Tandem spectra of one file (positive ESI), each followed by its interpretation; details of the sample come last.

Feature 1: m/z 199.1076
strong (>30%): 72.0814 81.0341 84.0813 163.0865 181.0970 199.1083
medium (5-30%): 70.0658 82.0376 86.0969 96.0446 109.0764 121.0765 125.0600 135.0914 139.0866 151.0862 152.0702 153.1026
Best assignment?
Ion formula C9H15N2O3+; adduct and structure open. RT = 28 s.
Peak assignments: 70.0658 C4H8N+ (loss of C5H7NO3) | 72.0814 C4H10N+ (loss of C5H5NO3) | 81.0341 C5H5O+ (loss of C4H10N2O2) | 84.0813 C5H10N+ (loss of C4H5NO3) | 86.0969 C5H12N+ (loss of C4H3NO3) | 96.0446 C5H6NO+ (loss of C4H9NO2) | 109.0764 C6H9N2+ (loss of C3H6O3) | 121.0765 C7H9N2+ (loss of C2H6O3) | 125.0600 C7H9O2+ (loss of C2H6N2O) | 135.0914 C8H11N2+ (loss of CH2O2 + H2O) | 139.0866 C7H11N2O+ (loss of C2H4O2) | 151.0862 C8H11N2O+ (loss of CH4O2) | 152.0702 C8H10NO2+ (loss of CH5NO) | 153.1026 C8H13N2O+ (loss of CH2O2) | 163.0865 C9H11N2O+ (loss of 2 H2O) | 181.0970 C9H13N2O2+ (loss of H2O) | 199.1083 C9H15N2O3+ precursor

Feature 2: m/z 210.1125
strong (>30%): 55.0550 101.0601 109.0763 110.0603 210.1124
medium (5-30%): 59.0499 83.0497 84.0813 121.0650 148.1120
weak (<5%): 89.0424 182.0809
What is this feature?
Ion formula C11H16NO3+; adduct and structure open. RT = 24 s.
Peak assignments: 55.0550 C4H7+ (loss of C7H9NO3) | 59.0499 C3H7O+ (loss of C8H9NO2) | 83.0497 C5H7O+ (loss of C6H9NO2) | 84.0813 C5H10N+ (loss of C6H6O3) | 101.0601 C5H9O2+ (loss of C6H7NO) | 110.0603 C6H8NO+ (loss of C5H8O2) | 121.0650 C8H9O+ (loss of C3H7NO2) | 148.1120 C10H14N+ (loss of CH2O3) | 182.0809 C9H12NO3+ (loss of C2H4) | 210.1124 C11H16NO3+ precursor
Structure candidates for C11H15NO3 [M+H]+, most likely first: 5-(4-methyl-2-oxo-1-pyridinyl)pentanoic acid, Cc1ccn(CCCCC(=O)O)c(=O)c1, p=0.06 | 5-(3-methyl-2-oxo-1-pyridinyl)pentanoic acid, Cc1cccn(CCCCC(=O)O)c1=O, p=0.04 | something else, p=0.90

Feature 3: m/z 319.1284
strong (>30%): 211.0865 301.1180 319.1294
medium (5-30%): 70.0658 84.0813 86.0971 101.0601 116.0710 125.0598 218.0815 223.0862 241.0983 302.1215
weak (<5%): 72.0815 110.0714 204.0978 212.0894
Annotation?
Likely formula C16H18N2O5 ([M+H]+, ion C16H19N2O5+). RT = 34 s.
Peak assignments: 70.0658 C4H8N+ | 72.0815 C4H10N+ | 84.0813 C5H10N+ | 86.0971 C5H12N+ | 101.0601 C5H9O2+ | 116.0710 C5H10NO2+ | 125.0598 C7H9O2+ (loss of C9H10N2O3) | 211.0865 C13H11N2O+ (loss of C3H8O4) | 218.0815 C12H12NO3+ (loss of C4H7NO2) | 223.0862 C14H11N2O+ (loss of C2H8O4) | 241.0983 C14H13N2O2+ (loss of C2H6O3) | 301.1180 C16H17N2O4+ (loss of H2O) | 319.1294 C16H19N2O5+ precursor
Structure candidates for C16H18N2O5 [M+H]+, most likely first: 1-(9H-pyrido[3,4-b]indol-1-yl)pentane-1,2,3,4,5-pentol, OCC(O)C(O)C(O)C(O)c1nccc2c1[nH]c1ccccc12 (in silico), p=0.11 | OCc1cc2c([nH]c3ccccc32)c(C(O)C(O)C(O)CO)n1, p=0.06 | 1-(1H-perimidin-2-yl)pentane-1,2,3,4,5-pentol, OCC(O)C(O)C(O)C(O)C1=Nc2cccc3cccc(c23)N1, p=0.04 | something else, p=0.79

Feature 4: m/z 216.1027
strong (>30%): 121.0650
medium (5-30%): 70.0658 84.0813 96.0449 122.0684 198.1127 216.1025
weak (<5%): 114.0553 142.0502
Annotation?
Ion formula C13H14NO2+; adduct and structure open. RT = 43 s.
Peak assignments: 70.0658 C4H8N+ (loss of C9H6O2) | 84.0813 C5H10N+ (loss of C8H4O2) | 96.0449 C5H6NO+ (loss of C8H8O) | 114.0553 C5H8NO2+ (loss of C8H6) | 121.0650 C8H9O+ (loss of C5H5NO) | 216.1025 C13H14NO2+ precursor

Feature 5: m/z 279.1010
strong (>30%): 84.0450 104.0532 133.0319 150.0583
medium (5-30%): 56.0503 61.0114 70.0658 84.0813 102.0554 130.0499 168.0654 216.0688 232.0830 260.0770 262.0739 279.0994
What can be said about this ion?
Level 2: gamma-Glutamylmethionine | C10H18N2O5S | [M+H]+ | CSCCC(N=C(O)CCC(N)C(=O)O)C(=O)O. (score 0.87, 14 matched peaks). RT = 28 s.
Peak assignments: 56.0503 C3H6N+ | 61.0114 C2H5S+ | 84.0450 C4H6NO+ (loss of C6H13NO4S) | 102.0554 C4H8NO2+ (piece *CCC(N)C(=O)O) | 104.0532 C4H10NS+ (loss of C6H9NO5) | 130.0499 C5H8NO3+ (loss of C5H11NO2S) | 133.0319 C5H9O2S+ (piece *C(CCSC)C(=O)O) | 150.0583 C5H12NO2S+ (loss of C5H7NO3) | 168.0654 C8H10NO3+ (loss of C2H9NO2S) | 216.0688 C9H14NO3S+ (loss of CH5NO2) | 262.0739 C10H16NO5S+ (loss of NH3) | 279.0994 C10H19N2O5S+ precursor

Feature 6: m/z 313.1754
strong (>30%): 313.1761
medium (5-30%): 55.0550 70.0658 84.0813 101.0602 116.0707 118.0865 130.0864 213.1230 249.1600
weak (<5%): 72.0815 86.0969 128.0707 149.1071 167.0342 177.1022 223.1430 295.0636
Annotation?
Ion formula probably C15H25N2O5+. RT = 26 s.
Peak assignments: 55.0550 C4H7+ | 70.0658 C4H8N+ | 72.0815 C4H10N+ | 84.0813 C5H10N+ | 86.0969 C5H12N+ | 101.0602 C5H9O2+ | 116.0707 C5H10NO2+ (loss of C10H15NO3) | 118.0865 C5H12NO2+ (loss of C10H13NO3) | 128.0707 C6H10NO2+ (loss of C9H15NO3) | 130.0864 C6H12NO2+ (loss of C9H13NO3) | 149.1071 C9H13N2+ (loss of C6H12O5) | 167.0342 C8H7O4+ (loss of C7H18N2O) | 177.1022 C10H13N2O+ (loss of C5H12O4) | 213.1230 C10H17N2O3+ (loss of C5H8O2) | 249.1600 C14H21N2O2+ (loss of CH2O2 + H2O) | 313.1761 C15H25N2O5+ precursor

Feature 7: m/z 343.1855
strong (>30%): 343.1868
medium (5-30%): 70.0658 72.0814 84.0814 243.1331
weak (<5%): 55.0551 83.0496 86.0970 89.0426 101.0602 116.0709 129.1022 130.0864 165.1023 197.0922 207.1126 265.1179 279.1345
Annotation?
Ion formula probably C16H27N2O6+. Another ion of the same compound would help confirm this. RT = 25 s.
Peak assignments: 55.0551 C4H7+ | 70.0658 C4H8N+ | 72.0814 C4H10N+ | 83.0496 C5H7O+ | 84.0814 C5H10N+ | 86.0970 C5H12N+ | 101.0602 C5H9O2+ | 116.0709 C5H10NO2+ | 129.1022 C6H13N2O+ | 130.0864 C6H12NO2+ | 165.1023 C9H13N2O+ (loss of C7H14O5) | 197.0922 C9H13N2O3+ (loss of C7H14O3) | 207.1126 C11H15N2O2+ (loss of C5H12O4) | 265.1179 C13H17N2O4+ (loss of C3H10O2) | 279.1345 C14H19N2O4+ (loss of C2H8O2) | 343.1868 C16H27N2O6+ precursor

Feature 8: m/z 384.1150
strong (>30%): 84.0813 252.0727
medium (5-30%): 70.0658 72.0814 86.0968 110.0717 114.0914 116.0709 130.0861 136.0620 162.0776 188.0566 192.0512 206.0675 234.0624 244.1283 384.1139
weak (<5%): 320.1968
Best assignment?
Best structure, with high confidence: S-N6-succinyladenosine, O=C(O)CC(Nc1ncnc2c1ncn2C1OC(CO)C(O)C1O)C(=O)O (C14H17N5O8, [M+H]+). RT = 35 s.
Peak assignments: 70.0658 C4H8N+ | 72.0814 C4H10N+ | 84.0813 C5H10N+ | 86.0968 C5H12N+ | 110.0717 C5H8N3+ | 114.0914 C6H12NO+ | 116.0709 C5H10NO2+ | 130.0861 C6H12NO2+ | 136.0620 C5H6N5+ protonated adenine | 162.0776 C7H8N5+ | 206.0675 C8H8N5O2+ (loss of C6H10O6) | 252.0727 C9H10N5O4+ (piece *n1cnc2c(NC(CC(=O)O)C(=O)O)ncnc21) | 384.1139 C14H18N5O8+ precursor
Structure candidates for C14H17N5O8 [M+H]+, most likely first: S-N6-succinyladenosine, O=C(O)CC(Nc1ncnc2c1ncn2C1OC(CO)C(O)C1O)C(=O)O, p=0.91 | something else, p=0.09

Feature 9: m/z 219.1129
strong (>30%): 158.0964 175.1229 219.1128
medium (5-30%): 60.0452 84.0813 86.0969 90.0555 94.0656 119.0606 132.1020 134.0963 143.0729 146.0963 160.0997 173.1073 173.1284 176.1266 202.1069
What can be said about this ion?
Likely formula C12H14N2O2 ([M+H]+, ion C12H15N2O2+). RT = 37 s.
Peak assignments: 60.0452 C2H6NO+ (loss of C10H9NO) | 84.0813 C5H10N+ (loss of C7H5NO2) | 90.0555 C3H8NO2+ (loss of C9H7N) | 94.0656 C6H8N+ (loss of C6H7NO2) | 119.0606 C7H7N2+ (loss of C5H8O2) | 134.0963 C9H12N+ (loss of C3H3NO2) | 143.0729 C10H9N+• | 146.0963 C10H12N+ (loss of C2H3NO2) | 158.0964 C11H12N+ (loss of CH3NO2) | 173.1073 C11H13N2+ (loss of CH2O2) | 175.1229 C11H15N2+ (loss of CO2) | 219.1128 C12H15N2O2+ precursor

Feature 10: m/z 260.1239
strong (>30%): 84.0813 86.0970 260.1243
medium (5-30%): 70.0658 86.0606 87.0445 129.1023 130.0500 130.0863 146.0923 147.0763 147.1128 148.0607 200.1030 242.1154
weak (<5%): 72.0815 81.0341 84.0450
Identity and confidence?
Likely formula C10H17N3O5 ([M+H]+, ion C10H18N3O5+). Likely class: Carboxylic acids and derivatives. RT = 25 s.
Peak assignments: 70.0658 C4H8N+ (loss of C6H10N2O5) | 72.0815 C4H10N+ (loss of C6H8N2O5) | 81.0341 C5H5O+ (loss of C5H13N3O4) | 84.0450 C4H6NO+ (loss of C6H12N2O4) | 84.0813 C5H10N+ (loss of C5H8N2O5) | 86.0606 C4H8NO+ (loss of C6H10N2O4) | 86.0970 C5H12N+ (loss of C5H6N2O5) | 87.0445 C4H7O2+ (loss of C6H11N3O3) | 129.1023 C6H13N2O+ (loss of C4H5NO4) | 130.0500 C5H8NO3+ (loss of C5H10N2O2) | 130.0863 C6H12NO2+ (loss of C4H6N2O3) | 146.0923 C5H12N3O2+ (loss of C5H6O3) | 147.0763 C5H11N2O3+ (loss of C5H7NO2) | 147.1128 C6H15N2O2+ (loss of C4H3NO3) | 148.0607 C5H10NO4+ (loss of C5H8N2O) | 200.1030 C8H14N3O3+ (loss of C2H4O2) | 260.1243 C10H18N3O5+ precursor

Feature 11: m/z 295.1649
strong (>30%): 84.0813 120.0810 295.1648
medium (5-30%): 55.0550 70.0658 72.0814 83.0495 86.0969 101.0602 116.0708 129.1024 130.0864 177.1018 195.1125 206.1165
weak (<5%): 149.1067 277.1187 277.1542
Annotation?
Ion formula C15H23N2O4+; adduct and structure open. RT = 35 s.
Peak assignments: 55.0550 C4H7+ | 70.0658 C4H8N+ | 72.0814 C4H10N+ | 83.0495 C5H7O+ | 84.0813 C5H10N+ | 86.0969 C5H12N+ | 101.0602 C5H9O2+ (loss of C10H14N2O2) | 116.0708 C5H10NO2+ (loss of C10H13NO2) | 120.0810 C8H10N+ (loss of C7H13NO4) | 129.1024 C6H13N2O+ (loss of C9H10O3) | 130.0864 C6H12NO2+ (loss of C9H11NO2) | 149.1067 C9H13N2+ (loss of C6H10O4) | 177.1018 C10H13N2O+ (loss of C5H10O3) | 195.1125 C10H15N2O2+ (loss of C5H8O2) | 277.1542 C15H21N2O3+ (loss of H2O) | 295.1648 C15H23N2O4+ precursor
Structure candidates for C15H22N2O4 [M+H]+, most likely first: NCCCCC(NC(Cc1ccccc1)C(=O)O)C(=O)O, p=0.11 | something else, p=0.89

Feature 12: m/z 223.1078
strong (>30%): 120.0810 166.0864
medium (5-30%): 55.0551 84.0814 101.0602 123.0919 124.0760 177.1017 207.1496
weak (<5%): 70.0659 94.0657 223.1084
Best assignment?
Level 3: C11H14N2O3 | [M+H]+ | Glycyl-L-phenylalanine or isomer | NCC(=O)NC(Cc1ccccc1)C(=O)O. RT = 47 s.
Peak assignments: 55.0551 C4H7+ (loss of C7H8N2O3) | 70.0659 C4H8N+ (loss of C7H7NO3) | 84.0814 C5H10N+ (loss of C6H5NO3) | 101.0602 C5H9O2+ (loss of C6H6N2O) | 120.0810 C8H10N+ (loss of C3H5NO3) | 166.0864 C9H12NO2+ (loss of C2H3NO) | 177.1017 C10H13N2O+ (loss of CH2O2) | 223.1084 C11H15N2O3+ precursor

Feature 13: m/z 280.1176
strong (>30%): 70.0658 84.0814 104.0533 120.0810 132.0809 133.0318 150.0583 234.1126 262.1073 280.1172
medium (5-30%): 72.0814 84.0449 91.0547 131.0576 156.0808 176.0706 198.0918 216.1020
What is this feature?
Ion formula C14H18NO5+; adduct and structure open. RT = 31 s.
Peak assignments: 70.0658 C4H8N+ | 72.0814 C4H10N+ | 84.0449 C4H6NO+ (loss of C10H12O4) | 84.0814 C5H10N+ (loss of C9H8O5) | 91.0547 C7H7+ (loss of C7H11NO5) | 120.0810 C8H10N+ (loss of C6H8O5) | 132.0809 C9H10N+ (loss of C5H8O5) | 156.0808 C11H10N+ (loss of C3H8O5) | 176.0706 C10H10NO2+ (loss of C4H8O3) | 198.0918 C13H12NO+ (loss of CH6O4) | 216.1020 C13H14NO2+ (loss of CH2O2 + H2O) | 234.1126 C13H16NO3+ (loss of CH2O2) | 262.1073 C14H16NO4+ (loss of H2O) | 280.1172 C14H18NO5+ precursor

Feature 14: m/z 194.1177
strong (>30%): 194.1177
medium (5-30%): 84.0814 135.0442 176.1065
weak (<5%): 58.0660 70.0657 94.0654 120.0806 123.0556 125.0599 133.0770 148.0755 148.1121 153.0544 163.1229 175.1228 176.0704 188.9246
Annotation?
Likely formula C11H15NO2 ([M+H]+, ion C11H16NO2+). RT = 38 s.
Peak assignments: 58.0660 C3H8N+ (loss of C8H8O2) | 70.0657 C4H8N+ (loss of C7H8O2) | 84.0814 C5H10N+ (loss of C6H6O2) | 94.0654 C6H8N+ (loss of C5H8O2) | 120.0806 C8H10N+ (loss of C3H6O2) | 125.0599 C7H9O2+ (loss of C4H7N) | 135.0442 C8H7O2+ (loss of C3H9N) | 148.0755 C9H10NO+ (loss of C2H6O) | 148.1121 C10H14N+ (loss of CH2O2) | 176.1065 C11H14NO+ (loss of H2O) | 194.1177 C11H16NO2+ precursor

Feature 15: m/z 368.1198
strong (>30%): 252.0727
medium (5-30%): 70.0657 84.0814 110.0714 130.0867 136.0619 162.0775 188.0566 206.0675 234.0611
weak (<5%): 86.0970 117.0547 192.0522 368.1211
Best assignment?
Likely formula C14H17N5O7 ([M+H]+, ion C14H18N5O7+). RT = 38 s.
Peak assignments: 70.0657 C4H8N+ | 84.0814 C5H10N+ | 86.0970 C5H12N+ | 110.0714 C5H8N3+ | 117.0547 C5H9O3+ | 130.0867 C6H12NO2+ | 136.0619 C5H6N5+ | 162.0775 C7H8N5+ | 188.0566 C8H6N5O+ (loss of C6H12O6) | 192.0522 C7H6N5O2+ (loss of C7H12O5) | 206.0675 C8H8N5O2+ (loss of C6H10O5) | 234.0611 C8H12NO7+ (loss of C6H6N4) | 252.0727 C9H10N5O4+ (loss of C5H8O3) | 368.1211 C14H18N5O7+ precursor
Structure candidates for C14H17N5O7 [M+H]+, most likely first: O=C(O)CC(Nc1ncnc2c1ncn2C1CC(O)C(CO)O1)C(=O)O (in silico), p=0.22 | something else, p=0.78

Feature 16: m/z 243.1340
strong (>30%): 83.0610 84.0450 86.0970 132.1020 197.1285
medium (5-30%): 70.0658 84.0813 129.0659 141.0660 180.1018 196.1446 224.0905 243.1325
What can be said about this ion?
Ion formula C11H19N2O4+; adduct and structure open. Likely class: Carboxylic acids and derivatives. RT = 37 s.
Peak assignments: 70.0658 C4H8N+ (loss of C7H11NO4) | 83.0610 C4H7N2+ (loss of C7H12O4) | 84.0450 C4H6NO+ (loss of C7H13NO3) | 84.0813 C5H10N+ (loss of C6H9NO4) | 86.0970 C5H12N+ (loss of C6H7NO4) | 129.0659 C5H9N2O2+ (loss of C6H10O2) | 132.1020 C6H14NO2+ (loss of C5H5NO2) | 141.0660 C6H9N2O2+ (loss of C5H10O2) | 180.1018 C10H14NO2+ (loss of CH5NO2) | 197.1285 C10H17N2O2+ (loss of CH2O2) | 243.1325 C11H19N2O4+ precursor

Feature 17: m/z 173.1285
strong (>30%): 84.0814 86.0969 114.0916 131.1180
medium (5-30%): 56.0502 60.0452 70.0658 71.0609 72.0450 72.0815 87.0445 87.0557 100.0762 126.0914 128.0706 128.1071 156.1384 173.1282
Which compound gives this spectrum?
Likely formula C8H16N2O2 ([M+H]+, ion C8H17N2O2+). RT = 29 s.
Peak assignments: 56.0502 C3H6N+ (loss of C5H11NO2) | 60.0452 C2H6NO+ (loss of C6H11NO) | 70.0658 C4H8N+ (loss of C4H9NO2) | 71.0609 C3H7N2+ (loss of C5H10O2) | 72.0450 C3H6NO+ (loss of C5H11NO) | 72.0815 C4H10N+ (loss of C4H7NO2) | 84.0814 C5H10N+ (loss of C3H7NO2) | 86.0969 C5H12N+ (loss of C3H5NO2) | 87.0445 C4H7O2+ (loss of C4H10N2) | 87.0557 C3H7N2O+ (loss of C5H10O) | 100.0762 C5H10NO+ (loss of C3H7NO) | 114.0916 C6H12NO+ (loss of C2H5NO) | 126.0914 C7H12NO+ (loss of CH5NO) | 128.0706 C6H10NO2+ (loss of C2H7N) | 128.1071 C7H14NO+ (loss of CH3NO) | 131.1180 C6H15N2O+ (loss of C2H2O) | 173.1282 C8H17N2O2+ precursor
Structure candidates for C8H16N2O2 [M+H]+, most likely first: CC(=O)C(=O)NCCCCCN (in silico), p=0.12 | N-(4-acetamidobutyl)acetamide, CC(=O)NCCCCNC(C)=O, p=0.11 | N-(4-aminobutyl)-3-oxobutanamide, CC(=O)CC(=O)NCCCCN, p=0.04 | CCC(=O)C(=O)NCCCCN (in silico), p=0.03 | something else, p=0.70

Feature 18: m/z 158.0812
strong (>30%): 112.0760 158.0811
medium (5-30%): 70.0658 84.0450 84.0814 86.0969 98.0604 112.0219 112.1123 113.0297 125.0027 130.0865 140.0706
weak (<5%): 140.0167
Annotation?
Ion formula C7H12NO3+; adduct and structure open. RT = 32 s.
Peak assignments: 70.0658 C4H8N+ (loss of C3H4O3) | 84.0450 C4H6NO+ (loss of C3H6O2) | 84.0814 C5H10N+ (loss of C2H2O3) | 86.0969 C5H12N+ (loss of C2O3) | 98.0604 C5H8NO+ (loss of C2H4O2) | 112.0760 C6H10NO+ (loss of CH2O2) | 130.0865 C6H12NO2+ (loss of CO) | 140.0706 C7H10NO2+ (loss of H2O) | 158.0811 C7H12NO3+ precursor
Structure candidates, most likely first: 2-(ethylamino)pentanedioic acid, CCNC(CCC(=O)O)C(=O)O as [M+H-H2O]+, p=0.10 | 1-ethyl-5-oxopyrrolidine-2-carboxylic acid, CCN1C(=O)CCC1C(=O)O as [M+H]+, p=0.06 | something else, p=0.84

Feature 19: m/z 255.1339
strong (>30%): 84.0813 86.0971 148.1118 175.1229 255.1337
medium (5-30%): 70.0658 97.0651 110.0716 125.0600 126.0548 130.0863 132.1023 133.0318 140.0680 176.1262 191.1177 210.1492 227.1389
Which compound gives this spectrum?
Likely formula C12H18N2O4 ([M+H]+, ion C12H19N2O4+). RT = 40 s.
Peak assignments: 70.0658 C4H8N+ (loss of C8H11NO4) | 84.0813 C5H10N+ (loss of C7H9NO4) | 86.0971 C5H12N+ (loss of C7H7NO4) | 97.0651 C6H9O+ (loss of C6H10N2O3) | 125.0600 C7H9O2+ (loss of C5H10N2O2) | 126.0548 C6H8NO2+ (loss of C6H11NO2) | 130.0863 C6H12NO2+ (loss of C6H7NO2) | 132.1023 C6H14NO2+ (loss of C6H5NO2) | 148.1118 C10H14N+ (loss of C2H5NO4) | 175.1229 C11H15N2+ (loss of CH4O4) | 191.1177 C11H15N2O+ (loss of CH2O2 + H2O) | 227.1389 C11H19N2O3+ (loss of CO) | 255.1337 C12H19N2O4+ precursor

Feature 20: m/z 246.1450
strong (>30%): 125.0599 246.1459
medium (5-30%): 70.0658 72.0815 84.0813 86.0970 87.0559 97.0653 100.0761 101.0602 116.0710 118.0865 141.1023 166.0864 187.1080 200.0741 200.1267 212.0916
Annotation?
Likely formula C10H19N3O4 ([M+H]+, ion C10H20N3O4+). Likely class: Carboxylic acids and derivatives. RT = 32 s.
Peak assignments: 70.0658 C4H8N+ (loss of C6H12N2O4) | 72.0815 C4H10N+ (loss of C6H10N2O4) | 84.0813 C5H10N+ (loss of C5H10N2O4) | 86.0970 C5H12N+ (loss of C5H8N2O4) | 87.0559 C3H7N2O+ (loss of C7H13NO3) | 97.0653 C6H9O+ (loss of C4H11N3O3) | 100.0761 C5H10NO+ (loss of C5H10N2O3) | 101.0602 C5H9O2+ (loss of C5H11N3O2) | 116.0710 C5H10NO2+ (loss of C5H10N2O2) | 118.0865 C5H12NO2+ (loss of C5H8N2O2) | 125.0599 C7H9O2+ (loss of C3H11N3O2) | 141.1023 C7H13N2O+ (loss of C3H7NO3) | 166.0864 C9H12NO2+ (loss of CH8N2O2) | 187.1080 C8H15N2O3+ (loss of C2H5NO) | 246.1459 C10H20N3O4+ precursor

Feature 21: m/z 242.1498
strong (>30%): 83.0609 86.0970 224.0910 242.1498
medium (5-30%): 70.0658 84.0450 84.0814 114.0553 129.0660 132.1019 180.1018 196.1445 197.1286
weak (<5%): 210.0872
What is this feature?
Ion formula C11H20N3O3+; adduct and structure open. RT = 34 s.
Peak assignments: 70.0658 C4H8N+ (loss of C7H12N2O3) | 83.0609 C4H7N2+ (loss of C7H13NO3) | 84.0450 C4H6NO+ (loss of C7H14N2O2) | 84.0814 C5H10N+ (loss of C6H10N2O3) | 86.0970 C5H12N+ (loss of C6H8N2O3) | 114.0553 C5H8NO2+ (loss of C6H12N2O) | 129.0660 C5H9N2O2+ (loss of C6H11NO) | 132.1019 C6H14NO2+ (loss of C5H6N2O) | 180.1018 C10H14NO2+ (loss of CH6N2O) | 196.1445 C10H18N3O+ (loss of CH2O2) | 197.1286 C10H17N2O2+ (loss of CH3NO) | 242.1498 C11H20N3O3+ precursor
Structure candidates, most likely first: Gln-Leu, CC(C)CC(NC(=O)C(N)CCC(N)=O)C(=O)O as [M+H-H2O]+, p=0.08 | CC(C)CC1NC(=O)C(CCC(N)=O)NC1=O as [M+H]+, p=0.06 | Gln-Ile, CCC(C)C(NC(=O)C(N)CCC(N)=O)C(=O)O as [M+H-H2O]+, p=0.03 | something else, p=0.83

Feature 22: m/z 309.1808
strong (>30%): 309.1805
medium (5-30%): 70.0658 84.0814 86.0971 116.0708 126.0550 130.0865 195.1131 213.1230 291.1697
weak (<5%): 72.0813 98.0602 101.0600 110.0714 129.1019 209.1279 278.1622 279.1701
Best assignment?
Ion formula C16H25N2O4+; adduct and structure open. RT = 35 s.
Peak assignments: 70.0658 C4H8N+ | 72.0813 C4H10N+ | 84.0814 C5H10N+ | 86.0971 C5H12N+ | 98.0602 C5H8NO+ | 101.0600 C5H9O2+ | 116.0708 C5H10NO2+ (loss of C11H15NO2) | 126.0550 C6H8NO2+ (loss of C10H17NO2) | 129.1019 C6H13N2O+ (loss of C10H12O3) | 130.0865 C6H12NO2+ (loss of C10H13NO2) | 195.1131 C10H15N2O2+ (loss of C6H10O2) | 209.1279 C11H17N2O2+ (loss of C5H8O2) | 213.1230 C10H17N2O3+ (loss of C6H8O) | 279.1701 C15H23N2O3+ (loss of CH2O) | 291.1697 C16H23N2O3+ (loss of H2O) | 309.1805 C16H25N2O4+ precursor

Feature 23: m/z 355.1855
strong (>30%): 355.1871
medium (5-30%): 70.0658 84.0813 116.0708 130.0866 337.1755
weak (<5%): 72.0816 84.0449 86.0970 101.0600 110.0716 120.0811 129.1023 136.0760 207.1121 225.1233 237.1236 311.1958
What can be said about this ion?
Likely formula C17H26N2O6 ([M+H]+, ion C17H27N2O6+). RT = 27 s.
Peak assignments: 70.0658 C4H8N+ | 72.0816 C4H10N+ | 84.0449 C4H6NO+ | 84.0813 C5H10N+ | 86.0970 C5H12N+ | 101.0600 C5H9O2+ | 116.0708 C5H10NO2+ | 120.0811 C8H10N+ | 129.1023 C6H13N2O+ | 130.0866 C6H12NO2+ | 136.0760 C8H10NO+ | 225.1233 C11H17N2O3+ (loss of C6H10O3) | 237.1236 C12H17N2O3+ (loss of C5H10O3) | 311.1958 C16H27N2O4+ (loss of CO2) | 337.1755 C17H25N2O5+ (loss of H2O) | 355.1871 C17H27N2O6+ precursor

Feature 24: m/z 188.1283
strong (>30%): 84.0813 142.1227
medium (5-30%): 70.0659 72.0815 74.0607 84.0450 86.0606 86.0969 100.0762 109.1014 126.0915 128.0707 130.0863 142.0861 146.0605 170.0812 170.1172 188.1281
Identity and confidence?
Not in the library, but it fragments like a known compound (CCC=CC(=O)NC(C(=O)O)C(C)C) offset by -12.0000 = -C. (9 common, 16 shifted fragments) So [M+H]+ of C9H17NO3. The scaffold is a hypothesis. RT = 29 s.
Peak assignments: 70.0659 C4H8N+ (loss of C5H10O3) | 72.0815 C4H10N+ (loss of C5H8O3) | 84.0450 C4H6NO+ (loss of C5H12O2) | 84.0813 C5H10N+ (loss of C4H8O3) | 86.0606 C4H8NO+ (loss of C5H10O2) | 86.0969 C5H12N+ (loss of C4H6O3) | 100.0762 C5H10NO+ (loss of C4H8O2) | 126.0915 C7H12NO+ (loss of C2H6O2) | 128.0707 C6H10NO2+ (loss of C3H8O) | 142.0861 C7H12NO2+ (loss of C2H6O) | 142.1227 C8H16NO+ (loss of CH2O2) | 170.1172 C9H16NO2+ (loss of H2O) | 188.1281 C9H18NO3+ precursor

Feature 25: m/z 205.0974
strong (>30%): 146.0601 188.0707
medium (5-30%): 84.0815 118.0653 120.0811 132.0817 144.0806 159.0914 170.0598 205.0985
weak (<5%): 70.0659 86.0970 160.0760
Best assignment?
Tryptophan, C11H12N2O2, [M+H]+, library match (level 2). SMILES C(N)(Cc1c[nH]c2ccccc12)C(=O)O The spectrum does not separate it from O=C(O)CNCc1c[nH]c2ccccc12. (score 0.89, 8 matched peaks). RT = 46 s.
Peak assignments: 118.0653 C8H8N+ (loss of C3H5NO2) | 132.0817 C9H10N+ (loss of C2H3NO2) | 144.0806 C10H10N+ (loss of CH3NO2) | 146.0601 C9H8NO+ (loss of C2H5NO) | 159.0914 C10H11N2+ (loss of CH2O2) | 160.0760 C10H10NO+ (loss of CH3NO) | 170.0598 C11H8NO+ (loss of H2O + NH3) | 188.0707 C11H10NO2+ (loss of NH3) | 205.0985 C11H13N2O2+ precursor

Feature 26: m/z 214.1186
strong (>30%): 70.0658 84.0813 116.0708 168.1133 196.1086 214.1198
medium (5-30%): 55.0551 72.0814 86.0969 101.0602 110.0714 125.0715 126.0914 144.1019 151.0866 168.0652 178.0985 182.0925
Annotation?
Likely formula C9H15N3O3 ([M+H]+, ion C9H16N3O3+). RT = 26 s.
Peak assignments: 55.0551 C4H7+ (loss of C5H9N3O3) | 70.0658 C4H8N+ (loss of C5H8N2O3) | 72.0814 C4H10N+ (loss of C5H6N2O3) | 84.0813 C5H10N+ (loss of C4H6N2O3) | 86.0969 C5H12N+ (loss of C4H4N2O3) | 101.0602 C5H9O2+ (loss of C4H7N3O) | 110.0714 C5H8N3+ (loss of C4H8O3) | 116.0708 C5H10NO2+ (loss of C4H6N2O) | 125.0715 C6H9N2O+ (loss of C3H7NO2) | 126.0914 C7H12NO+ (loss of C2H4N2O2) | 144.1019 C7H14NO2+ (loss of C2H2N2O) | 151.0866 C8H11N2O+ (loss of CH5NO2) | 168.0652 C8H10NO3+ (loss of CH6N2) | 168.1133 C8H14N3O+ (loss of CH2O2) | 178.0985 C9H12N3O+ (loss of 2 H2O) | 182.0925 C8H12N3O2+ (loss of CH4O) | 196.1086 C9H14N3O2+ (loss of H2O) | 214.1198 C9H16N3O3+ precursor
Structure candidates for C9H15N3O3 [M+H]+, most likely first: CC(C)C(NC(=O)C=CC(=N)N)C(=O)O (in silico), p=0.10 | something else, p=0.90

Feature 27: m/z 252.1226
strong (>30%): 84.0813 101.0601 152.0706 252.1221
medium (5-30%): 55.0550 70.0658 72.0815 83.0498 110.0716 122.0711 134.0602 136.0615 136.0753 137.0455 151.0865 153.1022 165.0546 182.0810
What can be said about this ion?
Ion formula C13H18NO4+; adduct and structure open. RT = 28 s.
Peak assignments: 55.0550 C4H7+ (loss of C9H11NO4) | 70.0658 C4H8N+ (loss of C9H10O4) | 72.0815 C4H10N+ (loss of C9H8O4) | 83.0498 C5H7O+ (loss of C8H11NO3) | 84.0813 C5H10N+ (loss of C8H8O4) | 101.0601 C5H9O2+ (loss of C8H9NO2) | 134.0602 C8H8NO+ (loss of C5H10O3) | 136.0615 C4H10NO4+ (loss of C9H8) | 136.0753 C8H10NO+ (loss of C5H8O3) | 152.0706 C8H10NO2+ (loss of C5H8O2) | 165.0546 C9H9O3+ (loss of C4H9NO) | 182.0810 C9H12NO3+ (loss of C4H6O) | 252.1221 C13H18NO4+ precursor

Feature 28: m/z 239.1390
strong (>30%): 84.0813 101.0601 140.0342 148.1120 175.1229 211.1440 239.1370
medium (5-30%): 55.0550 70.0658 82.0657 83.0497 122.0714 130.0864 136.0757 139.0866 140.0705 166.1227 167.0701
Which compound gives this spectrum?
Not annotated. RT = 24 s

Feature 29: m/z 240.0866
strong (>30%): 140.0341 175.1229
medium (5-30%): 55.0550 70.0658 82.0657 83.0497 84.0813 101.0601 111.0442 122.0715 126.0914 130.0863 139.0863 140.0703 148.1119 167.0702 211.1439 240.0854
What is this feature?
Likely formula C11H13NO5 ([M+H]+, ion C11H14NO5+). RT = 24 s.
Peak assignments: 55.0550 C4H7+ (loss of C7H7NO5) | 70.0658 C4H8N+ (loss of C7H6O5) | 82.0657 C5H8N+ (loss of C6H6O5) | 83.0497 C5H7O+ (loss of C6H7NO4) | 84.0813 C5H10N+ (loss of C6H4O5) | 101.0601 C5H9O2+ (loss of C6H5NO3) | 111.0442 C6H7O2+ (loss of C5H7NO3) | 126.0914 C7H12NO+ (loss of C4H2O4) | 140.0341 C6H6NO3+ (loss of C5H8O2) | 140.0703 C7H10NO2+ (loss of C4H4O3) | 167.0702 C9H11O3+ (loss of C2H3NO2) | 240.0854 C11H14NO5+ precursor

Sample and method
Species: Rattus norvegicus
Instrument: Q Exactive
Run details: method: C18 reverse phase, positive mode, Q Exactive; extract: methanol-water methanol-water (1:1); time: time point 1; material: feces; treatment: prebiotic diet (GOS and polydextrose); latitude and longitude as deposited: 42.06 N, 87.67 W; strain: Sprague Dawley
Project: ONR Primary - Stool and Plasma
Tags: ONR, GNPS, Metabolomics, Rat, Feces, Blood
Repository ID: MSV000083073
